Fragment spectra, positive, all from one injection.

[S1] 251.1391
72.081; 30 [C4H10N+ loss of C9H9NO3]
84.081; 6
86.097; 4
89.107; 26 [C4H13N2+ loss of C9H6O3]
138.053; 6
148.113; 12
163.039; 100 [C9H7O3+ loss of C4H12N2]
164.043; 8
234.113; 23 [C13H16NO3+ loss of NH3]
251.139; 28 [C13H19N2O3+ precursor]
Call: Tentative: Caffeoyl putrescin (C13H18N2O3, [M+H]+), NCCCCNC(=O)C=Cc1ccc(O)c(O)c1, or a close isomer. (Cinnamic acids and derivatives). Elutes at 44 s.

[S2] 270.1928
70.066; 9 [C4H8N+]
72.081; 13 [C4H10N+ loss of C8H14N4O2]
86.097; 9 [C5H12N+ loss of C7H12N4O2]
127.039; 13
148.113; 7 [C10H14N+ loss of C2H10N4O2]
183.150; 18 [C10H19N2O+ loss of C2H5N3O]
211.145; 84 [C11H19N2O2+ loss of CH5N3]
212.148; 15
253.166; 16 [C12H21N4O2+ loss of NH3]
270.193; 100 [C12H24N5O2+ precursor]
Call: Ion C12H24N5O2+, likely [M+H]+ of C12H23N5O2; structure open. Likely class: Carboxylic acids and derivatives. Confidence 0.86. Elutes at 45 s.
Chance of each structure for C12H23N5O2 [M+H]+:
- cyclo(L-Leu-Arg), CC(C)CC1NC(=O)C(CCCNC(=N)N)NC1=O (0.48)
- CCC(C)C1NC(=O)C(CCCNC(=N)N)NC1=O (in silico) (0.05)
- other (0.47)

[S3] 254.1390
84.081; 9 [C5H10N+ loss of C8H10O4]
105.070; 50 [C8H9+ loss of C5H11NO4]
120.081; 14 [C8H10N+ loss of C5H10O4]
148.112; 15 [C10H14N+ loss of C3H6O4]
150.092; 10 [C9H12NO+ loss of C4H8O3]
166.087; 13 [C9H12NO2+ loss of C4H8O2]
175.123; 22
236.128; 100 [C13H18NO3+ loss of H2O]
237.133; 15
254.139; 12 [C13H20NO4+ precursor]
Call: Ion C13H20NO4+, likely [M+H]+ of C13H19NO4; structure open. Confidence 0.79. Elutes at 50 s.

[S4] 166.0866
84.960; 76
102.970; 14
103.054; 4 [C8H7+ loss of CH5NO2]
120.081; 100 [C8H10N+ loss of CH2O2]
120.981; 5
121.084; 8
125.071; 7
131.050; 5 [C9H7O+ loss of H2O + NH3]
143.997; 5
166.087; 7 [C9H12NO2+ precursor]
Call: The ion is C9H12NO2+. May be an in-source fragment. Confidence 1.00. Elutes at 51 s.

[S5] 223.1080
120.081; 100 [C8H10N+ phenylalanine immonium]
121.084; 8
155.975; 4
166.087; 61 [C9H12NO2+ from *NC(Cc1ccccc1)C(=O)O]
167.090; 6
177.103; 22 [C10H13N2O+ loss of CH2O2]
177.957; 3
200.973; 3
223.108; 3 [C11H15N2O3+ precursor]
Call: [M+H]+, C11H14N2O3, NCC(=O)NC(Cc1ccccc1)C(=O)O, Glycyl-L-phenylalanine [level 2]. (Organic acids and derivatives / Carboxylic acids and derivatives). Elutes at 52 s.

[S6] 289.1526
70.065; 4 [C4H8N+]
72.081; 28 [C4H10N+]
84.081; 6 [C5H10N+]
86.097; 10 [C5H12N+]
90.977; 5
129.103; 5 [C6H13N2O+ loss of C8H9NaO2]
143.118; 37 [C7H15N2O+ loss of C7H7NaO2]
171.113; 11 [C8H15N2O2+ loss of C6H7NaO]
184.097; 4 [C9H14NO3+ loss of C5H8NNa]
289.152; 100 [C14H22N2NaO3+ precursor]
Call: Ion C14H22N2NaO3+, likely [M+Na]+ of C14H22N2O3; structure open. Likely class: Phenols. Another ion of the same compound would help confirm this. Confidence 0.92. Elutes at 54 s.

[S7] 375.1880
84.045; 26 [C4H6NO+]
86.097; 100 [C5H12N+]
87.055; 26 [C3H7N2O+]
102.055; 40 [C4H8NO2+]
132.102; 43 [C6H14NO2+]
181.061; 39 [C8H9N2O3+ loss of C7H18N2O4]
199.072; 26 [C8H11N2O4+ loss of C7H16N2O3]
216.098; 44 [C8H14N3O4+ loss of C7H13NO3]
217.082; 24 [C8H13N2O5+ loss of C7H14N2O2]
244.093; 41 [C9H14N3O5+ loss of C6H13NO2]
Call: Ion C15H27N4O7+, likely [M+H]+ of C15H26N4O7; structure open. Confidence 0.99. Elutes at 54 s.
Chance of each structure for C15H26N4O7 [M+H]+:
- Asn-Glu-Ile, CCC(C)C(NC(=O)C(CCC(=O)O)NC(=O)C(N)CC(N)=O)C(=O)O (0.09)
- Asn-Glu-Leu, CC(C)CC(NC(=O)C(CCC(=O)O)NC(=O)C(N)CC(N)=O)C(=O)O (0.06)
- other (0.85)

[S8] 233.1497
72.081; 68 [C4H10N+ loss of C6H11NO4]
73.084; 12
74.060; 73 [C3H8NO+ loss of C7H13NO3]
85.029; 17 [C4H5O2+ loss of C6H16N2O2]
86.097; 46 [C5H12N+ loss of C5H9NO4]
87.100; 25
132.102; 100 [C6H14NO2+ loss of C4H7NO2]
164.074; 19
173.128; 13 [C8H17N2O2+ loss of C2H4O2]
233.151; 10 [C10H21N2O4+ precursor]
Call: The ion is C10H21N2O4+. Likely class: Carboxylic acids and derivatives. May be an in-source fragment. Confidence 1.00. Elutes at 54 s.

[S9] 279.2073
72.081; 16 [C4H10N+]
84.081; 100 [C5H10N+ loss of C11H17NO2]
86.097; 13 [C5H12N+ loss of C11H15NO2]
130.087; 43 [C6H12NO2+ loss of C10H15N]
149.024; 16
150.128; 70 [C10H16N+ loss of C6H11NO2]
151.131; 13
219.057; 9
234.186; 7 [C15H24NO+ loss of CH3NO]
279.207; 57 [C16H27N2O2+ precursor]
Call: The ion is C16H27N2O2+. Likely class: Carboxylic acids and derivatives. Confidence 0.99. Elutes at 58 s.

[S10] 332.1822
72.081; 33 [C4H10N+]
86.097; 92 [C5H12N+]
102.055; 21 [C4H8NO2+]
132.102; 30 [C6H14NO2+]
155.082; 24 [C7H11N2O2+ loss of C7H15NO4]
159.092; 32 [C10H11N2+ loss of C4H15NO6]
173.093; 41 [C7H13N2O3+ loss of C7H13NO3]
187.108; 100 [C8H15N2O3+ loss of C6H11NO3]
201.088; 27 [C8H13N2O4+ loss of C6H13NO2]
215.103; 15 [C9H15N2O4+ loss of C5H11NO2]
Call: Ion C14H26N3O6+, likely [M+H]+ of C14H25N3O6; structure open. Confidence 0.96. Elutes at 58 s.
Chance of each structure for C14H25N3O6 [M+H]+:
- Asp-Val-Val, CC(C)C(NC(=O)C(NC(=O)C(N)CC(=O)O)C(C)C)C(=O)O (0.14)
- other (0.86)

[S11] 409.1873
120.081; 2
144.081; 3
146.060; 17 [C9H8NO+]
159.092; 3
188.071; 100 [C11H10NO2+]
189.074; 13
205.098; 30 [C11H13N2O2+]
206.101; 4
235.108; 2
Call: The ion is C22H25N4O4+. Likely class: Indoles and derivatives. Confidence 0.99. Elutes at 59 s.
Chance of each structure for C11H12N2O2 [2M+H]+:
- Tryptophan, NC(Cc1c[nH]c2ccccc12)C(=O)O (0.30)
- other (0.70)

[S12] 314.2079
70.066; 28 [C4H8N+]
72.081; 16 [C4H10N+]
84.081; 14 [C5H10N+]
86.097; 12 [C5H12N+]
110.071; 42 [C5H8N3+]
112.087; 9 [C5H10N3+]
156.077; 17 [C6H10N3O2+ loss of C9H18O2]
157.097; 14 [C7H13N2O2+ loss of C8H15NO2]
268.202; 30 [C14H26N3O2+ loss of CH2O2]
314.208; 100 [C15H28N3O4+ precursor]
Call: Ion C15H28N3O4+, likely [M+H]+ of C15H27N3O4; structure open. Confidence 0.93. Elutes at 62 s.
Chance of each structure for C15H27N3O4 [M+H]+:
- Val-Val-Pro, CC(C)C(N)C(=O)NC(C(=O)N1CCCC1C(=O)O)C(C)C (0.16)
- other (0.84)

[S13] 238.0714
84.045; 37 [C4H6NO+ loss of C7H6O4]
84.081; 16
89.060; 39
105.070; 22 [C8H9+ loss of C3H3NO5]
114.055; 68 [C5H8NO2+ loss of C6H4O3]
120.081; 16 [C8H10N+ loss of C3H2O5]
142.050; 100 [C6H8NO3+ loss of C5H4O2]
164.071; 18 [C9H10NO2+ loss of C2H2O3]
192.066; 39 [C10H10NO3+ loss of CH2O2]
194.118; 24
Call: Ion C11H12NO5+, likely [M+H]+ of C11H11NO5; structure open. Confidence 0.89. Elutes at 65 s.
Chance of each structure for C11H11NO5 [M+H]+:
- O=C(CN1C(=O)CCC1C(=O)O)c1ccco1 (0.30)
- N-(carboxycarbonyl)-phenylalanine, O=C(O)C(=O)NC(Cc1ccccc1)C(=O)O (0.04)
- other (0.66)

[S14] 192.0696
56.050; 36 [C3H6N+ loss of C4H8O3S]
61.011; 16 [C2H5S+ loss of C5H9NO3]
98.060; 60 [C5H8NO+ loss of C2H6O2S]
104.053; 100 [C4H10NS+ loss of C3H4O3]
119.049; 39
133.032; 33 [C5H9O2S+ loss of C2H5NO]
144.066; 91 [C6H10NO3+ loss of CH4S]
146.064; 16 [C6H12NOS+ loss of CH2O2]
150.059; 54 [C5H12NO2S+ loss of C2H2O]
170.974; 12
Call: C7H13NO3S, [M+H]+: N-acetyl-dl-methionine or an isomer (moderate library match). CSCCC(NC(C)=O)C(=O)O The isomer CCCC(=O)NC(CS)C(=O)O fits about as well. (Organic acids and derivatives / Carboxylic acids and derivatives). Elutes at 66 s.

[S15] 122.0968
79.018; 10
79.054; 2
88.023; 5
93.070; 2
95.049; 2
100.024; 3
105.070; 100 [C8H9+ loss of NH3]
106.073; 10
122.097; 6 [C8H12N+ precursor]
Call: The ion is C8H12N+. Likely class: Benzene and substituted derivatives. Confidence 1.00. Elutes at 67 s.

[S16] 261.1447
72.081; 10
84.045; 40 [C4H6NO+ loss of C7H15NO4]
86.097; 100 [C5H12N+ loss of C6H9NO5]
130.050; 11 [C5H8NO3+ loss of C6H13NO2]
132.102; 57 [C6H14NO2+ loss of C5H7NO3]
143.119; 9
159.092; 10
198.113; 11 [C10H16NO3+ loss of CH5NO2]
244.119; 12 [C11H18NO5+ loss of NH3]
261.145; 15 [C11H21N2O5+ precursor]
Call: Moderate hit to gamma-Glutamylleucine, CC(C)CC(N=C(O)CCC(N)C(=O)O)C(=O)O; C11H20N2O5 as [M+H]+. The formula is firmer than the structure. Compound class: Organic acids and derivatives / Carboxylic acids and derivatives. Elutes at 67 s.

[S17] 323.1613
84.081; 7 [C5H10N+]
116.071; 7 [C5H10NO2+]
144.081; 100 [C10H10N+ loss of C6H13NO5]
145.085; 10
174.077; 10 [C7H12NO4+ loss of C9H11NO]
185.108; 11 [C12H13N2+ loss of C4H10O5]
276.123; 16 [C15H18NO4+ loss of CH5NO]
288.124; 10 [C16H18NO4+ loss of H2O + NH3]
305.150; 22 [C16H21N2O4+ loss of H2O]
323.161; 10 [C16H23N2O5+ precursor]
Call: Ion C16H23N2O5+, likely [M+H]+ of C16H22N2O5; structure open. Confidence 0.97. Elutes at 68 s.

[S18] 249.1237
144.081; 37 [C10H10N+ loss of C3H7NO3]
158.097; 61 [C11H12N+ loss of C2H5NO3]
168.081; 16 [C12H10N+ loss of CH7NO3]
172.076; 42 [C11H10NO+ loss of C2H7NO2]
188.071; 16 [C11H10NO2+ loss of C2H7NO]
214.087; 51 [C13H12NO2+ loss of H2O + NH3]
231.113; 28 [C13H15N2O2+ loss of H2O]
232.097; 100 [C13H14NO3+ loss of NH3]
233.100; 15
249.123; 14 [C13H17N2O3+ precursor]
Call: Ion C13H17N2O3+, likely [M+H]+ of C13H16N2O3; structure open. Confidence 0.79. Elutes at 73 s.
Chance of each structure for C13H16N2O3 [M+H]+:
- 2-amino-3-[2-(2-hydroxyethyl)-1H-indol-3-yl]propanoic acid, NC(Cc1c(CCO)[nH]c2ccccc12)C(=O)O (0.19)
- NC(CC12OCCC1Nc1ccccc12)C(=O)O (0.03)
- NC(CC12CCOC1Nc1ccccc12)C(=O)O (0.03)
- other (0.75)

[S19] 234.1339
72.045; 7 [C3H6NO+ loss of C7H14O4]
81.070; 7 [C6H9+ loss of C4H11NO5]
90.055; 100 [C3H8NO2+ loss of C7H12O3]
99.081; 9 [C6H11O+ loss of C4H9NO4]
109.065; 16 [C7H9O+ loss of C3H11NO4]
116.034; 11 [C4H6NO3+ loss of C6H14O2]
138.092; 14 [C8H12NO+ loss of C2H8O4]
198.113; 34 [C10H16NO3+ loss of 2 H2O]
216.123; 24 [C10H18NO4+ loss of H2O]
234.134; 33 [C10H20NO5+ precursor]
Call: Ion C10H20NO5+, likely [M+H]+ of C10H19NO5; structure open. Confidence 0.98. Elutes at 76 s.
Chance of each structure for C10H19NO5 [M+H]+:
- CC(O)C(C)(C)C(O)C(=O)NCCC(=O)O (0.20)
- CCC(C)(CO)C(O)C(=O)NCCC(=O)O (in silico) (0.10)
- CC(C)(CCO)C(O)C(=O)NCCC(=O)O (0.03)
- other (0.67)

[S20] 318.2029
72.081; 100 [C4H10N+]
74.060; 31 [C3H8NO+]
86.097; 16 [C5H12N+]
118.087; 11 [C5H12NO2+]
128.107; 37 [C7H14NO+ loss of C7H14N2O4]
144.081; 12 [C10H10N+ loss of C4H18N2O5]
173.129; 70 [C8H17N2O2+ loss of C6H11NO3]
183.113; 10 [C9H15N2O2+ loss of C5H13NO3]
201.124; 76 [C9H17N2O3+ loss of C5H11NO2]
219.134; 54 [C9H19N2O4+ loss of C5H9NO]
Call: Ion C14H28N3O5+, likely [M+H]+ of C14H27N3O5; structure open. Confidence 0.98. Elutes at 76 s.
Chance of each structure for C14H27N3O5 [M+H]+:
- Val-Thr-Val, CC(C)C(N)C(=O)NC(C(=O)NC(C(=O)O)C(C)C)C(C)O (0.49)
- other (0.51)

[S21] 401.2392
70.065; 44 [C4H8N+]
86.097; 10 [C5H12N+]
110.072; 4 [C5H8N3+]
111.044; 3
144.081; 7 [C10H10N+]
156.057; 3
187.108; 100 [C8H15N2O3+]
187.145; 20 [C9H19N2O2+]
188.112; 7
309.997; 3
Call: Ion C18H33N4O6+, likely [M+H]+ of C18H32N4O6; structure open. Likely class: Polypeptides. Confidence 0.98. Elutes at 79 s.
Chance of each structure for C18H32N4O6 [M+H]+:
- CCC(C)C(NC(=O)C(N)C(C)O)C(=O)N1CCCC1C(=O)NC(C)C(=O)O (in silico) (0.08)
- CC(C)CC(NC(=O)C(N)C(C)O)C(=O)N1CCCC1C(=O)NC(C)C(=O)O (in silico) (0.06)
- other (0.86)

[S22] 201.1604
86.097; 82 [C5H12N+ loss of C5H9NO2]
128.107; 62 [C7H14NO+ loss of C3H7NO]
129.139; 11
131.975; 31
142.123; 28 [C8H16NO+ loss of C2H5NO]
144.081; 55
145.134; 100 [C7H17N2O+ loss of C3H4O]
159.149; 35 [C8H19N2O+ loss of C2H2O]
159.970; 12
201.161; 35 [C10H21N2O2+ precursor]
Call: [M+H]+ of C10H20N2O2; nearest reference CCC(=O)NCCCCCNC(C)=O, or a close isomer. Elutes at 82 s.

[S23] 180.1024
108.045; 9 [C6H6NO+ loss of C4H8O]
111.969; 40
120.081; 100 [C8H10N+ phenylalanine immonium]
121.065; 8 [C8H9O+ loss of C2H5NO]
121.084; 6
129.979; 13
136.076; 6 [C8H10NO+ loss of C2H4O]
139.964; 8
157.974; 7
180.102; 7 [C10H14NO2+ precursor]
Call: C10H13NO2, seen as [M+H]+; assigned to Methyl l-phenylalaninate, COC(=O)C(N)Cc1ccccc1. Likely class: Carboxylic acids and derivatives. Confidence 0.91. Elutes at 85 s.
Chance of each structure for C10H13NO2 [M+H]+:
- Methyl l-phenylalaninate, COC(=O)C(N)Cc1ccccc1 (0.91)
- other (0.09)

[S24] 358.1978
70.065; 43 [C4H8N+]
72.081; 16 [C4H10N+]
84.045; 16 [C4H6NO+]
84.081; 12 [C5H10N+]
86.097; 43 [C5H12N+]
91.889; 13
116.071; 100 [C5H10NO2+]
132.102; 16 [C6H14NO2+]
144.081; 14 [C10H10N+]
215.139; 43 [C10H19N2O3+ loss of C6H9NO3]
Call: Ion C16H28N3O6+, likely [M+H]+ of C16H27N3O6; structure open. Likely class: Carboxylic acids and derivatives. Confidence 0.96. Elutes at 86 s.

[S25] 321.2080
72.081; 3
84.081; 3
86.097; 2
144.081; 100 [C10H10N+ loss of C10H15N3]
145.085; 10
161.107; 19 [C10H13N2+ loss of C10H12N2]
162.111; 2
185.108; 3
276.123; 2
305.151; 2
Call: The ion is C20H25N4+. Likely class: Indoles and derivatives. Confidence 1.00. Elutes at 88 s.
Chance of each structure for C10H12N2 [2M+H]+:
- Tryptamine, NCCc1c[nH]c2ccccc12 (0.30)
- other (0.70)

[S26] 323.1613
120.081; 38 [C8H10N+]
131.082; 19 [C5H11N2O2+ loss of C11H12O3]
144.081; 100 [C10H10N+ loss of C6H13NO5]
145.085; 43
159.077; 19 [C6H11N2O3+ loss of C10H12O2]
166.087; 25 [C9H12NO2+ loss of C7H11NO3]
185.108; 34 [C12H13N2+ loss of C4H10O5]
288.123; 15 [C16H18NO4+ loss of H2O + NH3]
305.150; 31 [C16H21N2O4+ loss of H2O]
323.161; 28 [C16H23N2O5+ precursor]
Call: Ion C16H23N2O5+, likely [M+H]+ of C16H22N2O5; structure open. Confidence 0.96. Elutes at 88 s.

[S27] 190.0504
119.049; 8 [C8H7O+ loss of C2HNO2]
121.967; 5
128.020; 5
139.983; 5
146.060; 12 [C9H8NO+ loss of CO2]
162.055; 100 [C9H8NO2+ loss of CO]
163.058; 7
167.977; 7
172.956; 14
190.050; 81 [C10H8NO3+ precursor]
Call: Ion C10H8NO3+, likely [M+H]+ of C10H7NO3; structure open. Confidence 0.99. Elutes at 89 s.
Chance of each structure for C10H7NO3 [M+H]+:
- Kynurenic acid, O=C(O)c1cc(=O)c2ccccc2[nH]1 (0.28)
- 6-hydroxyquinoline-3-carboxylic acid, O=C(O)c1cnc2ccc(O)cc2c1 (0.09)
- oxepino[4,5-b]pyridine-3-carboxylic acid, O=C(O)c1cnc2c(c1)C=COC=C2 (0.04)
- other (0.59)

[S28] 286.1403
70.065; 8 [C4H8N+]
85.040; 6 [C3H5N2O+]
86.097; 100 [C5H12N+]
87.100; 7
116.071; 7 [C5H10NO2+ loss of C7H10N2O3]
127.087; 8 [C6H11N2O+ loss of C6H9NO4]
132.102; 23 [C6H14NO2+ loss of C6H6N2O3]
155.045; 28 [C6H7N2O3+ loss of C6H13NO2]
240.135; 7 [C11H18N3O3+ loss of CH2O2]
264.873; 6
Call: Ion C12H20N3O5+, likely [M+H]+ of C12H19N3O5; structure open. Likely class: Carboxylic acids and derivatives. Confidence 0.90. Elutes at 89 s.
Chance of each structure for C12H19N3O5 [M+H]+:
- CC(C)CC(NC(=O)CCC1NC(=O)NC1=O)C(=O)O (0.26)
- other (0.74)

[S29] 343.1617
70.065; 24 [C4H8N+]
86.097; 100 [C5H12N+]
116.071; 33 [C5H10NO2+]
132.102; 22 [C6H14NO2+]
141.103; 16 [C7H13N2O+]
195.041; 84 [C8H7N2O4+ loss of C6H16N2O2]
200.140; 23 [C9H18N3O2+ loss of C5H5NO4]
201.124; 14 [C9H17N2O3+ loss of C5H6N2O3]
211.108; 25 [C10H15N2O3+ loss of C4H8N2O3]
212.067; 49 [C8H10N3O4+ loss of C6H13NO2]
Call: Ion C14H23N4O6+, likely [M+H]+ of C14H22N4O6; structure open. Likely class: Carboxylic acids and derivatives. Confidence 0.95. Elutes at 92 s.

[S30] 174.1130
57.070; 32 [C4H9+ loss of C4H7NO3]
85.065; 28 [C5H9O+ loss of C3H7NO2]
87.044; 27 [C4H7O2+ loss of C4H9NO]
90.055; 100 [C3H8NO2+ loss of C5H8O]
100.112; 27 [C6H14N+ loss of C2H2O3]
106.992; 17
125.003; 35
156.102; 23 [C8H14NO2+ loss of H2O]
158.003; 19
174.113; 19 [C8H16NO3+ precursor]
Call: Ion C8H16NO3+, likely [M+H]+ of C8H15NO3; structure open. Likely class: Carboxylic acids and derivatives. Confidence 0.94. Elutes at 93 s.
Chance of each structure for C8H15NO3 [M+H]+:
- isovalerylalanine, CC(C)CC(=O)NC(C)C(=O)O (0.12)
- 2-(pentanoylamino)propanoic acid, CCCCC(=O)NC(C)C(=O)O (in silico) (0.03)
- other (0.85)

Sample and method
Organism or sample type: Homo sapiens
Acquired on: Q Exactive
Preparation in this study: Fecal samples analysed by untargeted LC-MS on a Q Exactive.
Material: feces
Clinical group: inflammatory bowel disease
Data set: IBD Stool Samples Metabolomics
Accession: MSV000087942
